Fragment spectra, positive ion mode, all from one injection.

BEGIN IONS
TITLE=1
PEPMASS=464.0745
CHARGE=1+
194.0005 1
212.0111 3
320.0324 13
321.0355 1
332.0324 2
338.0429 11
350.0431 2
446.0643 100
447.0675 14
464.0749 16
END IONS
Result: Unassigned. Retention time: 4.2 min.

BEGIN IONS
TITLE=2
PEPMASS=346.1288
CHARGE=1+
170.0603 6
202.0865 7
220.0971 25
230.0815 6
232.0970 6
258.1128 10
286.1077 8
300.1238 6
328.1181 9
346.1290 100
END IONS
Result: Ion formula C18H20NO6+; adduct and structure open. Retention time: 4.3 min.
Peak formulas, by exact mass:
  346.1290: C18H20NO6+ (precursor)
  328.1181: C18H18NO5+ (H2O lost)
  300.1238: C17H18NO4+ (CH2O2 lost)
  286.1077: C16H16NO4+ (C2H4O2 lost)
  258.1128: C15H16NO3+ (C3H4O3 lost)
  232.0970: C13H14NO3+
  230.0815: C13H12NO3+
  220.0971: C12H14NO3+
  202.0865: C12H12NO2+
  170.0603: C11H8NO+

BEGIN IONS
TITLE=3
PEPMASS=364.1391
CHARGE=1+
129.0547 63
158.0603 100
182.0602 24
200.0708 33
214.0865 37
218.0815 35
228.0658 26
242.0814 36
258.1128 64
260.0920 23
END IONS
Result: Ion C18H22NO7+, likely [M+H]+ of C18H21NO7; structure open. Retention time: 4.3 min.
Peak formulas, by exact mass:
  260.0920: C14H14NO4+
  258.1128: C15H16NO3+
  242.0814: C14H12NO3+
  228.0658: C13H10NO3+
  218.0815: C12H12NO3+
  214.0865: C13H12NO2+
  200.0708: C12H10NO2+
  182.0602: C12H8NO+
  158.0603: C10H8NO+
  129.0547: C6H9O3+

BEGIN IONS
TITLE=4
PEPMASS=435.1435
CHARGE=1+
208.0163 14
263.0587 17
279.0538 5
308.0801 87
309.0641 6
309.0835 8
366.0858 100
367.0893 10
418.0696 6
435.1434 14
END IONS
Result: Level 2: C20H23ClN4O5 | [M+H]+ | Cn1cc(C2=NC(C)(C(=O)NC(C(=O)O)C3CCCN3)CO2)c2c(O)cc(Cl)cc21. Compound class: Carboxylic acids and derivatives. Retention time: 4.6 min.
Peak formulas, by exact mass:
  435.1434: C20H24ClN4O5+ (precursor)
  366.0858: C16H17ClN3O5+ (C4H7N lost)
  309.0641: C14H14ClN2O4+
  308.0801: C14H15ClN3O3+ (*NC(=O)C1(C)COC(c2cn(C)c3cc(Cl)cc(O)c23)=N1)
  279.0538: C13H12ClN2O3+
  263.0587: C13H12ClN2O2+ (*C1(C)COC(c2cn(C)c3cc(Cl)cc(O)c23)=N1)
  208.0163: C10H7ClNO2+

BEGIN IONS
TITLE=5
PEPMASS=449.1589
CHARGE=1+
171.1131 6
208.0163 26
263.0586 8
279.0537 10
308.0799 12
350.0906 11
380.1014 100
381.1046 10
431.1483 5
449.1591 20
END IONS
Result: Level 3: related to the [M+H]+ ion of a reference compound, Cn1cc(C2=NC(C)(C(=O)NC(C(=O)O)C3CCCN3)CO2)c2c(O)cc(Cl)cc21, with +CH2 (+14.0157 Da). 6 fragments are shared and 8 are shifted. Ion C21H26ClN4O5+, neutral C21H25ClN4O5. The link is tentative. Retention time: 4.8 min.
Peak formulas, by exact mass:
  449.1591: C21H26ClN4O5+ (precursor)
  431.1483: C21H24ClN4O4+ (H2O lost)
  380.1014: C17H19ClN3O5+ (C4H7N lost)
  350.0906: C16H17ClN3O4+ (C5H9NO lost)
  308.0799: C14H15ClN3O3+
  279.0537: C13H12ClN2O3+
  263.0586: C13H12ClN2O2+
  208.0163: C10H7ClNO2+
  171.1131: C8H15N2O2+

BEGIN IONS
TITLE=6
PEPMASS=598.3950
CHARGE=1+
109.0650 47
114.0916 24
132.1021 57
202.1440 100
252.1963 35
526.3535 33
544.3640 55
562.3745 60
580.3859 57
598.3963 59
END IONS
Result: Ion formula C32H56NO9+; adduct and structure open. Retention time: 5.3 min.
Peak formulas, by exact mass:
  598.3963: C32H56NO9+ (precursor)
  580.3859: C32H54NO8+ (H2O lost)
  562.3745: C32H52NO7+ (2 H2O lost)
  544.3640: C32H50NO6+ (3 H2O lost)
  526.3535: C32H48NO5+ (H8O4 lost)
  252.1963: C15H26NO2+
  202.1440: C10H20NO3+
  132.1021: C6H14NO2+
  114.0916: C6H12NO+
  109.0650: C7H9O+

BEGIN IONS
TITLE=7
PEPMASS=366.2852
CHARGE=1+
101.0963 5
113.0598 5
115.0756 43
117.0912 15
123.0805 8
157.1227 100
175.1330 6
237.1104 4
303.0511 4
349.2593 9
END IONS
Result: Ion C18H40NO6+, likely [M+NH4]+ of C18H36O6; structure open. Retention time: 5.4 min.
Possible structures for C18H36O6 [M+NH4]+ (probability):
  1,5,9,13,17,21-hexaoxacyclotetracosane, C1COCCCOCCCOCCCOCCCOCCCOC1, p=8%
  CC1COC(C)COC(C)COC(C)COC(C)COC(C)CO1, p=8%
  not listed, p=84%
Peak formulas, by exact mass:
  349.2593: C18H37O6+ (NH3 lost)
  175.1330: C9H19O3+
  157.1227: C9H17O2+
  123.0805: C8H11O+
  117.0912: C6H13O2+
  115.0756: C6H11O2+
  113.0598: C6H9O2+
  101.0963: C6H13O+

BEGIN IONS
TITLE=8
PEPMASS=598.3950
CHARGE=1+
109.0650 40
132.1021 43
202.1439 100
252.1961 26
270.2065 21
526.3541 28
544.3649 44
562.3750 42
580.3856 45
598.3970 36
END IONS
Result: Ion C32H56NO9+, likely [M+H]+ of C32H55NO9; structure open. Retention time: 5.7 min.
Peak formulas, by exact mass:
  598.3970: C32H56NO9+ (precursor)
  580.3856: C32H54NO8+ (H2O lost)
  562.3750: C32H52NO7+ (2 H2O lost)
  544.3649: C32H50NO6+ (3 H2O lost)
  526.3541: C32H48NO5+ (H8O4 lost)
  270.2065: C15H28NO3+
  252.1961: C15H26NO2+
  202.1439: C10H20NO3+
  132.1021: C6H14NO2+
  109.0650: C7H9O+

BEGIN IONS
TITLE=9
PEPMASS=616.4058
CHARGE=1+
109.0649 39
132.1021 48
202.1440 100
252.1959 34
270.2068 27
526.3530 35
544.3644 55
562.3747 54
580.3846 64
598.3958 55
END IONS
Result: Tentative composition C32H58NO10+. Another ion of the same compound would help confirm this. Retention time: 6.2 min.
Peak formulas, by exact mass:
  598.3958: C32H56NO9+ (H2O lost)
  580.3846: C32H54NO8+ (2 H2O lost)
  562.3747: C32H52NO7+ (3 H2O lost)
  544.3644: C32H50NO6+ (H8O4 lost)
  526.3530: C32H48NO5+ (H10O5 lost)
  270.2068: C15H28NO3+
  252.1959: C15H26NO2+
  202.1440: C10H20NO3+
  132.1021: C6H14NO2+
  109.0649: C7H9O+

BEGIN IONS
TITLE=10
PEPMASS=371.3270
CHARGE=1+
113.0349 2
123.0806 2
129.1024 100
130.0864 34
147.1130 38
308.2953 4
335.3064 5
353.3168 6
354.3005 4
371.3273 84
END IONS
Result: Ion formula C21H43N2O3+; adduct and structure open. Class: Carboxylic acids and derivatives. Retention time: 6.4 min.
Peak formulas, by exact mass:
  371.3273: C21H43N2O3+ (precursor)
  353.3168: C21H41N2O2+ (H2O lost)
  335.3064: C21H39N2O+ (2 H2O lost)
  308.2953: C20H38NO+ (CH5NO2 lost)
  147.1130: C6H15N2O2+
  130.0864: C6H12NO2+
  129.1024: C6H13N2O+

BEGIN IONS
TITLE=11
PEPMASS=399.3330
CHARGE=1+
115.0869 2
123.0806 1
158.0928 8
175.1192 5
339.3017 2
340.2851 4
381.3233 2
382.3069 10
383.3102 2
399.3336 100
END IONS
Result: Ion C21H43N4O3+, likely [M+H]+ of C21H42N4O3; structure open. Class: Carboxylic acids and derivatives. Retention time: 6.6 min.
Peak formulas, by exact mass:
  399.3336: C21H43N4O3+ (precursor)
  382.3069: C21H40N3O3+ (NH3 lost)
  381.3233: C21H41N4O2+ (H2O lost)
  340.2851: C20H38NO3+ (CH5N3 lost)
  339.3017: C20H39N2O2+ (CH4N2O lost)
  175.1192: C6H15N4O2+
  158.0928: C6H12N3O2+
  123.0806: C8H11O+
  115.0869: C5H11N2O+

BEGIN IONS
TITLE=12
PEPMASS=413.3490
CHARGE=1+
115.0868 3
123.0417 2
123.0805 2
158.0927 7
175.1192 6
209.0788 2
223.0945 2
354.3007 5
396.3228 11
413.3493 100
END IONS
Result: Ion C22H45N4O3+, likely [M+H]+ of C22H44N4O3; structure open. Class: Carboxylic acids and derivatives. Retention time: 6.9 min.
Possible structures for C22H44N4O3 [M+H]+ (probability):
  C16:0 N-Acyl Arginine, CCCCCCCCCCCCCCCC(=O)NC(CCCN=C(N)N)C(=O)O, p=16%
  not listed, p=84%
Peak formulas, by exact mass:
  413.3493: C22H45N4O3+ (precursor)
  396.3228: C22H42N3O3+ (NH3 lost)
  354.3007: C21H40NO3+ (CH5N3 lost)
  175.1192: C6H15N4O2+
  158.0927: C6H12N3O2+
  123.0805: C8H11O+
  115.0868: C5H11N2O+

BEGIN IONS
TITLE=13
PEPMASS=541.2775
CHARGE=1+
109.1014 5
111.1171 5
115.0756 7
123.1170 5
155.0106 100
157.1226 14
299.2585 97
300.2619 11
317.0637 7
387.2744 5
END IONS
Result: Ion formula C24H46O11P+; adduct and structure open. Another ion of the same compound would help confirm this. Retention time: 6.9 min.
Peak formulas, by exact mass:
  387.2744: C21H39O6+
  317.0637: C9H18O10P+
  299.2585: C18H35O3+
  157.1226: C9H17O2+
  155.0106: C3H8O5P+
  123.1170: C9H15+
  115.0756: C6H11O2+
  111.1171: C8H15+
  109.1014: C8H13+

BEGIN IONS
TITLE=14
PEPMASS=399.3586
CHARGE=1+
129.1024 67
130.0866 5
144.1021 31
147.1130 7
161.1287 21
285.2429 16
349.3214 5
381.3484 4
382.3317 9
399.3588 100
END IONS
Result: Ion C23H47N2O3+, likely [M+H]+ of C23H46N2O3; structure open. Retention time: 7.1 min.
Possible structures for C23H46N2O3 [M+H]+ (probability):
  methyl (2S)-6-amino-2-(hexadecanoylamino)hexanoate, CCCCCCCCCCCCCCCC(=O)NC(CCCCN)C(=O)OC, p=21%
  not listed, p=79%
Peak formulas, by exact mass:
  399.3588: C23H47N2O3+ (precursor)
  382.3317: C23H44NO3+ (NH3 lost)
  381.3484: C23H45N2O2+ (H2O lost)
  349.3214: C22H41N2O+ (CH6O2 lost)
  285.2429: C17H33O3+
  161.1287: C7H17N2O2+
  147.1130: C6H15N2O2+
  144.1021: C7H14NO2+
  130.0866: C6H12NO2+
  129.1024: C6H13N2O+

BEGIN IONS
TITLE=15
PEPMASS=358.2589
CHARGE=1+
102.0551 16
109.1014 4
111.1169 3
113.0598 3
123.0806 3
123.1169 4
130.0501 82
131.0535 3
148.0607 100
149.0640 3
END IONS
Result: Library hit: CCCCCCCCCCCCCC(=O)NC(CCC(=O)O)C(=O)O; C19H35NO5; [M+H]+. Branching and double-bond position are not determined by this spectrum. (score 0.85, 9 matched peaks). Retention time: 7.3 min.
Peak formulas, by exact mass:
  148.0607: C5H10NO4+
  130.0501: C5H8NO3+
  123.1169: C9H15+
  111.1169: C8H15+
  109.1014: C8H13+
  102.0551: C4H8NO2+

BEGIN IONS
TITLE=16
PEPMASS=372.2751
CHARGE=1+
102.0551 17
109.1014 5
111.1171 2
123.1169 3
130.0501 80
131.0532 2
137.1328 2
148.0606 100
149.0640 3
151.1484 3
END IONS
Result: Ion C20H38NO5+, likely [M+H]+ of C20H37NO5; structure open. Class: Carboxylic acids and derivatives. Retention time: 7.5 min.
Possible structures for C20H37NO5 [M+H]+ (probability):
  2-(pentadecanoylamino)pentanedioic acid, CCCCCCCCCCCCCCC(=O)NC(CCC(=O)O)C(=O)O (in silico), p=10%
  not listed, p=90%
Peak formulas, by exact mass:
  148.0606: C5H10NO4+
  130.0501: C5H8NO3+
  109.1014: C8H13+
  102.0551: C4H8NO2+

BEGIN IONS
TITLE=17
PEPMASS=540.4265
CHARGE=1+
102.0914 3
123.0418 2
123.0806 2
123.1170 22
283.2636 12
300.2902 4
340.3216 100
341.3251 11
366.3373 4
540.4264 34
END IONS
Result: Ion formula C31H58NO6+; adduct and structure open. Class: Fatty Acyls. Retention time: 7.6 min.
Peak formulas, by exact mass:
  540.4264: C31H58NO6+ (precursor)
  366.3373: C23H44NO2+
  340.3216: C21H42NO2+
  300.2902: C18H38NO2+
  283.2636: C18H35O2+
  123.1170: C9H15+

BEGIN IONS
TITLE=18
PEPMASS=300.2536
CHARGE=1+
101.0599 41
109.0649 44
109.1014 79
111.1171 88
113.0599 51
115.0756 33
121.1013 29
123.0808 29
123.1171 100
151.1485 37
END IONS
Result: Ion C17H34NO3+, likely [M+H]+ of C17H33NO3; structure open. Retention time: 7.7 min.
Peak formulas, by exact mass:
  151.1485: C11H19+
  123.1171: C9H15+
  123.0808: C8H11O+
  121.1013: C9H13+
  115.0756: C6H11O2+
  113.0599: C6H9O2+
  111.1171: C8H15+
  109.1014: C8H13+
  109.0649: C7H9O+
  101.0599: C5H9O2+

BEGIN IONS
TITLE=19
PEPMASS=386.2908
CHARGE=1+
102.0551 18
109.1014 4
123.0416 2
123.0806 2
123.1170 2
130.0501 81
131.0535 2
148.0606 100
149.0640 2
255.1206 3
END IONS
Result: Level 2: C21H39NO5 | [M+H]+ | CCCCCCCCCCCCCCCC(=O)NC(CCC(=O)O)C(=O)O Chain isomers are possible. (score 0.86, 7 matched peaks). Retention time: 7.7 min.
Peak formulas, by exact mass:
  148.0606: C5H10NO4+
  130.0501: C5H8NO3+
  123.1170: C9H15+
  109.1014: C8H13+
  102.0551: C4H8NO2+

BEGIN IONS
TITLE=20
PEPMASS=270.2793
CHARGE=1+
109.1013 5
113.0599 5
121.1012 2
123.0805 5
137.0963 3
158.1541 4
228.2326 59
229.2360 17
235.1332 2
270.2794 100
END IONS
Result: Ion formula C17H36NO+; adduct and structure open. Retention time: 8.3 min.
Possible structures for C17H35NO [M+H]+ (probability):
  N-propyltetradecanamide, CCCCCCCCCCCCCC(=O)NCCC, p=16%
  N-(propan-2-yl)tetradecanamide, CCCCCCCCCCCCCC(=O)NC(C)C, p=4%
  not listed, p=80%
Peak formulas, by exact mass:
  270.2794: C17H36NO+ (precursor)
  228.2326: C14H30NO+ (C3H6 lost)
  158.1541: C9H20NO+
  109.1013: C8H13+

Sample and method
Organism or sample type: Streptomyces sp.
Mass spectrometer: Q Exactive
Extract: methanol
Material: culture extract
Time: 14 days
Method: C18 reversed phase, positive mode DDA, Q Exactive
Medium: ISP-2 agar
Title: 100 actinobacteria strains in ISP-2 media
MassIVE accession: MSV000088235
